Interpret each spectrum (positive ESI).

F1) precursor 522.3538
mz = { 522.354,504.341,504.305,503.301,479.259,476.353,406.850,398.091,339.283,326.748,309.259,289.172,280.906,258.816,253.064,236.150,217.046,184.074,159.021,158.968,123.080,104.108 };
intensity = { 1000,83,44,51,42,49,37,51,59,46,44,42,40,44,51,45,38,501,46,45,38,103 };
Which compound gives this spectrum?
Ion formula C26H53NO7P+; adduct and structure open. (p = 0.99). tR 4.5 min.
Fragment ions: 522.354 = precursor; 504.341 = C26H51NO6P+; 309.259 = C23H33+; 217.046 = C5H14O7P+; 158.968 = CH4O7P+; 123.080 = C8H11O+

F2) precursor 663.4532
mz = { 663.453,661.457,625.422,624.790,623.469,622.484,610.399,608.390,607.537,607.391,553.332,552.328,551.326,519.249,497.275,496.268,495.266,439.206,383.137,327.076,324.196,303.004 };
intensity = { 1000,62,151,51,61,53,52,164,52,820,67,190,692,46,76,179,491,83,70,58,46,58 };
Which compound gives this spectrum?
C42H63O4P, [M+H]+: Tris(2,4-di-tert-butylphenyl)phosphate or an isomer (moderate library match). CC(C)(C)c1ccc(OP(=O)(Oc2ccc(C(C)(C)C)cc2C(C)(C)C)Oc2ccc(C(C)(C)C)cc2C(C)(C)C)c(C(C)(C)C)c1. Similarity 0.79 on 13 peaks. tR 6.3 min.
Fragment ions: 663.453 = precursor; 607.391 = C38H56O4P+; 551.326 = C34H48O4P+; 497.275 = C30H42O4P+; 495.266 = C30H40O4P+; 439.206 = C26H32O4P+; 383.137 = C22H24O4P+

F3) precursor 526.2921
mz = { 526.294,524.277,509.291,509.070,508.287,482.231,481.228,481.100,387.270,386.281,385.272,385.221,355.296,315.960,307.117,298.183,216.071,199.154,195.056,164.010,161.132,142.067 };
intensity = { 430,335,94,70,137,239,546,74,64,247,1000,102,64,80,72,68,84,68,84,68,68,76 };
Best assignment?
lysophosphatidylethanolamine; LPE 22:6; C27H44NO7P; [M+H]+. tR 4.2 min.
Fragment ions: 526.294 = precursor; 481.228 = C25H38O7P+; 386.281 = C21H41NO3P+; 385.272 = C25H37O3+; 355.296 = C25H39O+; 164.010 = C4H7NO4P+; 161.132 = C12H17+

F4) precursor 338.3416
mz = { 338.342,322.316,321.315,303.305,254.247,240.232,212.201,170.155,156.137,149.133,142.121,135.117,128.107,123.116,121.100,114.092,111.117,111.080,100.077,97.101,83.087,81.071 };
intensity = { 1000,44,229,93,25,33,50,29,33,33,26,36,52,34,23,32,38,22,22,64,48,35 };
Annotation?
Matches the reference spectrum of FA 22:1 amide: C22H43NO, ion [M+H]+. tR 5.9 min.
Fragment ions: 338.342 = precursor; 321.315 = C22H41O+; 303.305 = C22H39+; 254.247 = C16H32NO+; 240.232 = C15H30NO+; 212.201 = C13H26NO+; 170.155 = C10H20NO+; 156.137 = C9H18NO+; 149.133 = C11H17+; 142.121 = C8H16NO+; 135.117 = C10H15+; 128.107 = C7H14NO+; 123.116 = C9H15+; 121.100 = C9H13+; 114.092 = C6H12NO+; 111.117 = C8H15+; 111.080 = C7H11O+; 97.101 = C7H13+

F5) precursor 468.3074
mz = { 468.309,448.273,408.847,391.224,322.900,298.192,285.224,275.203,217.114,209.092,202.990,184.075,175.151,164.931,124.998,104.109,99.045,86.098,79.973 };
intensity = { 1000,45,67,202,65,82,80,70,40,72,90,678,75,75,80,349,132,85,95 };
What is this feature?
Ion formula C22H47NO7P+; adduct and structure open. (p = 0.99). tR 4.0 min.
Fragment ions: 468.309 = precursor; 391.224 = C19H36O6P+; 209.092 = C8H18O4P+; 184.075 = C12H10NO+; 124.998 = C2H6O4P+; 99.045 = C5H7O2+; 86.098 = C5H12N+

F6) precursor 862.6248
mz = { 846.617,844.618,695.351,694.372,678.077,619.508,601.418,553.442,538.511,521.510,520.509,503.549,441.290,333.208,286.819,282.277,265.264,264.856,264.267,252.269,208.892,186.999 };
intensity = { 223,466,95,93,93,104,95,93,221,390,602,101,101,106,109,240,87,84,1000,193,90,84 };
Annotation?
C46H88NO13+; most likely C46H87NO13 as [M+H]+. No structure assigned. (p = 0.97). tR 6.1 min.
Fragment ions: 844.618 = C46H86NO12+; 619.508 = C35H71O8+; 601.418 = C29H61O12+; 553.442 = C33H61O6+; 538.511 = C34H68NO3+; 520.509 = C34H66NO2+; 503.549 = C36H71+; 282.277 = C18H36NO+; 264.267 = C18H34N+; 252.269 = C17H34N+
Ranked candidates for C46H87NO13 [M+H]+: 21% CCCCCCCCCCCCCC=CC(O)C(COC1OC(COC2OC(CO)C(O)C(O)C2O)C(O)C(O)C1O)NC(=O)CCCCCCCCCCCCCCC; 7% CCCCCCCCCCCCCC=CC(O)C(COC1OC(CO)C(O)C(OC2OC(CO)C(O)C(O)C2O)C1O)NC(=O)CCCCCCCCCCCCCCC (in silico); 72% not listed

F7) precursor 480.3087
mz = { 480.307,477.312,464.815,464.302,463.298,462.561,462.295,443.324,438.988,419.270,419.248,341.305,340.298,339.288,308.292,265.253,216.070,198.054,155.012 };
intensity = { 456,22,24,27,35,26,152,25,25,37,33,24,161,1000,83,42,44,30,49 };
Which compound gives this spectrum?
LPE 18:1, C23H46NO7P, [M+H]+; lysophosphatidylethanolamine by its class-specific fragments. tR 4.4 min.
Fragment ions: 480.307 = precursor; 462.295 = C23H45NO6P+; 339.288 = C21H39O3+; 308.292 = C20H38NO+; 265.253 = C18H33O+

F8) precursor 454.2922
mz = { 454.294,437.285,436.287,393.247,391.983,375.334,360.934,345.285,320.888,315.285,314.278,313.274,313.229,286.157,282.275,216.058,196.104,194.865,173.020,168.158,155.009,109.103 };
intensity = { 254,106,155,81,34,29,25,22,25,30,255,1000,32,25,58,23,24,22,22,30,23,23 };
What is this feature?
Lipid: LPE 16:0 (C21H44NO7P, [M+H]+). tR 4.3 min.
Fragment ions: 454.294 = precursor; 313.274 = C19H37O3+; 282.275 = C18H36NO+

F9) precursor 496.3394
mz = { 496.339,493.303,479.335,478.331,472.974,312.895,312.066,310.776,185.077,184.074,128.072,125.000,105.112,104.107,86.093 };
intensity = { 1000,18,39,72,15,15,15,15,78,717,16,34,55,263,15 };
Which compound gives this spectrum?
Level 3: LPC 16:0 | C24H50NO7P | [M+H]+. tR 4.4 min.
Fragment ions: 496.339 = precursor; 478.331 = C24H49NO6P+; 125.000 = C2H6O4P+; 104.107 = C5H14NO+

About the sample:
Organism: Homo sapiens
Mass spectrometer: maXis
Study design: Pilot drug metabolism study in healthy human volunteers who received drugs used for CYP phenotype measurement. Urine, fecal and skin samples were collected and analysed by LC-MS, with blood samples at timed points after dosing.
Dataset: DrugMetabolism
Accession: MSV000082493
